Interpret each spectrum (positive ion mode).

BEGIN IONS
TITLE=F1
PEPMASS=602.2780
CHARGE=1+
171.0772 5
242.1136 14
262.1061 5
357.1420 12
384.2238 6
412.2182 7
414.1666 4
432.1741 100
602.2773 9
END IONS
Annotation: Ion C24H40N7O11+, likely [M+H]+ of C24H39N7O11; structure open. (p = 0.95). RT 602 s.
Peak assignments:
- 602.2773 C24H40N7O11+ precursor
- 171.0772 C7H11N2O3+

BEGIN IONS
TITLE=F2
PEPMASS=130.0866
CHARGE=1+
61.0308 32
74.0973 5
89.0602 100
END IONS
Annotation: The ion is C6H12NO2+. (p = 1.00). RT 632 s.
Peak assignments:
- 89.0602 C4H9O2+ loss of C2H3N
- 74.0973 C4H12N+ loss of C2O2

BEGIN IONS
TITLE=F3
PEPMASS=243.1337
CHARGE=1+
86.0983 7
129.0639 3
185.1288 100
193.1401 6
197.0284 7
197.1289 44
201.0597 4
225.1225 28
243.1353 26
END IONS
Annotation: Ion C11H19N2O4+, likely [M+H]+ of C11H18N2O4; structure open. Class: Carboxylic acids and derivatives. (p = 0.97). RT 650 s.
Peak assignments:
- 243.1353 C11H19N2O4+ precursor
- 225.1225 C11H17N2O3+ loss of H2O
- 197.1289 C10H17N2O2+ loss of CH2O2
- 185.1288 C9H17N2O2+ loss of C2H2O2
- 86.0983 C5H12N+

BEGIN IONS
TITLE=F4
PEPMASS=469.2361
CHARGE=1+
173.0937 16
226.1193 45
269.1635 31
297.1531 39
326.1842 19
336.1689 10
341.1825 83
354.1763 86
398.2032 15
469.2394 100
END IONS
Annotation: Ion C20H33N6O7+, likely [M+H]+ of C20H32N6O7; structure open. Class: Polypeptides. (p = 0.94). RT 597 s.
Peak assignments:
- 469.2394 C20H33N6O7+ precursor
- 398.2032 C17H28N5O6+ loss of C3H5NO
- 354.1763 C15H24N5O5+
- 336.1689 C15H22N5O4+
- 326.1842 C14H24N5O4+
- 297.1531 C8H21N6O6+
- 226.1193 C10H16N3O3+
- 173.0937 C7H13N2O3+
Structure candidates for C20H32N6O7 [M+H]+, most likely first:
- CC(N)C(=O)NCC(=O)N1CCCC1C(=O)NC(C)C(=O)NCC(=O)N1CCCC1C(=O)O (in silico) 21%
- something else 79%

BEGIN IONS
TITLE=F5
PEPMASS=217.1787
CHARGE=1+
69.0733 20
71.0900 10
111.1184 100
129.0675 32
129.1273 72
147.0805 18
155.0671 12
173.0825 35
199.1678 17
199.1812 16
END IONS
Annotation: Ion C12H25O3+, likely [M+H]+ of C12H24O3; structure open. (p = 0.93). RT 638 s.
Peak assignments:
- 129.1273 C8H17O+ loss of C4H8O2
- 111.1184 C8H15+
Structure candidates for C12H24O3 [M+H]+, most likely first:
- CC(C)C(=O)OCC(C)(C)C(O)C(C)C 20%
- 3-hydroxy-2,4,4-trimethylpentyl 2-methylpropanoate, CC(C)C(=O)OCC(C)C(O)C(C)(C)C 3%
- Propanoic acid, 2-methyl-, 2-ethyl-3-hydroxyhexyl ester, CCCC(O)C(CC)COC(=O)C(C)C 3%
- something else 74%

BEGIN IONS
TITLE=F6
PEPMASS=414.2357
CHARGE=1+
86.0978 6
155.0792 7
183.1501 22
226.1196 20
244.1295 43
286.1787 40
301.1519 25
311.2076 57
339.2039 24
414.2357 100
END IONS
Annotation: Ion C18H32N5O6+, likely [M+H]+ of C18H31N5O6; structure open. Class: Polypeptides. (p = 0.96). RT 612 s.
Peak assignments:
- 414.2357 C18H32N5O6+ precursor
- 339.2039 C16H27N4O4+ loss of C2H5NO2
- 311.2076 C15H27N4O3+
- 301.1519 C12H21N4O5+
- 286.1787 C13H24N3O4+
- 244.1295 C10H18N3O4+
- 226.1196 C10H16N3O3+
- 183.1501 C10H19N2O+
- 86.0978 C5H12N+

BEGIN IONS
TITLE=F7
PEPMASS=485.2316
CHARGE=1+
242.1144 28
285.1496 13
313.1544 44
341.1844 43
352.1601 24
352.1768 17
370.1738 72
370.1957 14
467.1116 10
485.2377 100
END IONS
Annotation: Ion C20H33N6O8+, likely [M+H]+ of C20H32N6O8; structure open. Class: Polypeptides. (p = 0.91). RT 574 s.
Peak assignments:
- 485.2377 C20H33N6O8+ precursor
- 370.1738 C15H24N5O6+
- 341.1844 C15H25N4O5+
- 242.1144 C10H16N3O4+
Structure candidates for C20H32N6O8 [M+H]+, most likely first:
- CC(NC(=O)C1CCCN1C(=O)CNC(=O)C(N)CO)C(=O)NCC(=O)N1CCCC1C(=O)O (in silico) 22%
- something else 78%

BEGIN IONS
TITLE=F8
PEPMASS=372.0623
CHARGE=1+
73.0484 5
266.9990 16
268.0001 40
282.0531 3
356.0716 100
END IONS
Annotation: Level 4: C15H13F3N3O3S+. RT 372 s.

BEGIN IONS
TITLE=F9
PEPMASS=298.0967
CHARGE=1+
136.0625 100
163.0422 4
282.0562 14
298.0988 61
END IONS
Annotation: C11H15N5O3S, seen as [M+H]+; assigned to 5'-methylthioadenosine, CSCC1OC(n2cnc3c(N)ncnc32)C(O)C1O. (p = 0.94). RT 606 s.
Peak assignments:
- 298.0988 C11H16N5O3S+ precursor
- 136.0625 C5H6N5+ protonated adenine
Structure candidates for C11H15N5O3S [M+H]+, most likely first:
- 5'-methylthioadenosine, CSCC1OC(n2cnc3c(N)ncnc32)C(O)C1O 94%
- something else 6%

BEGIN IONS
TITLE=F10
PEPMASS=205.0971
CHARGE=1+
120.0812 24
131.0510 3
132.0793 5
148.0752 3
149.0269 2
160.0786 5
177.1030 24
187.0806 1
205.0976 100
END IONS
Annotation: The ion is C11H13N2O2+. Class: Carboxylic acids and derivatives. (p = 1.00). RT 644 s.
Peak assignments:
- 205.0976 C11H13N2O2+ precursor
- 177.1030 C10H13N2O+ loss of CO
- 148.0752 C9H10NO+ loss of C2H3NO
- 131.0510 C9H7O+ loss of C2H6N2O
- 120.0812 C8H10N+ loss of C3H3NO2

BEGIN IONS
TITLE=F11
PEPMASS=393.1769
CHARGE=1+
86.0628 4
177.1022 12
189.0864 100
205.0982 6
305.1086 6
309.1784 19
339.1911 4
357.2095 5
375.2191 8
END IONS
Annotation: Ion C18H25N4O6+, likely [M+H]+ of C18H24N4O6; structure open. Class: Carboxylic acids and derivatives. (p = 0.93). RT 587 s.
Peak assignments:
- 205.0982 C11H13N2O2+
- 189.0864 C7H13N2O4+
- 177.1022 C10H13N2O+
Structure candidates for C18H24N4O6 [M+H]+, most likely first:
- NC(Cc1ccccc1)C(=O)NCC(=O)N1CC(O)CC1C(=O)NCC(=O)O (in silico) 19%
- NCC(=O)NC(Cc1ccccc1)C(=O)N1CC(O)CC1C(=O)NCC(=O)O (in silico) 3%
- something else 78%

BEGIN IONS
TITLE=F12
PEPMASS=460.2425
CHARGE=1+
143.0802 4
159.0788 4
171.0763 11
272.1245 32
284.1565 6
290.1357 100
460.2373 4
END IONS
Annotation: Ion C19H34N5O8+, likely [M+H]+ of C19H33N5O8; structure open. Class: Carboxylic acids and derivatives. (p = 0.95). RT 613 s.
Peak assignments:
- 460.2373 C19H34N5O8+ precursor
- 290.1357 C11H20N3O6+
- 284.1565 C8H22N5O6+
- 272.1245 C11H18N3O5+
- 171.0763 C7H11N2O3+

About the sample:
Mass spectrometer: TripleTOF 5600
Run type: pooled QC
Method: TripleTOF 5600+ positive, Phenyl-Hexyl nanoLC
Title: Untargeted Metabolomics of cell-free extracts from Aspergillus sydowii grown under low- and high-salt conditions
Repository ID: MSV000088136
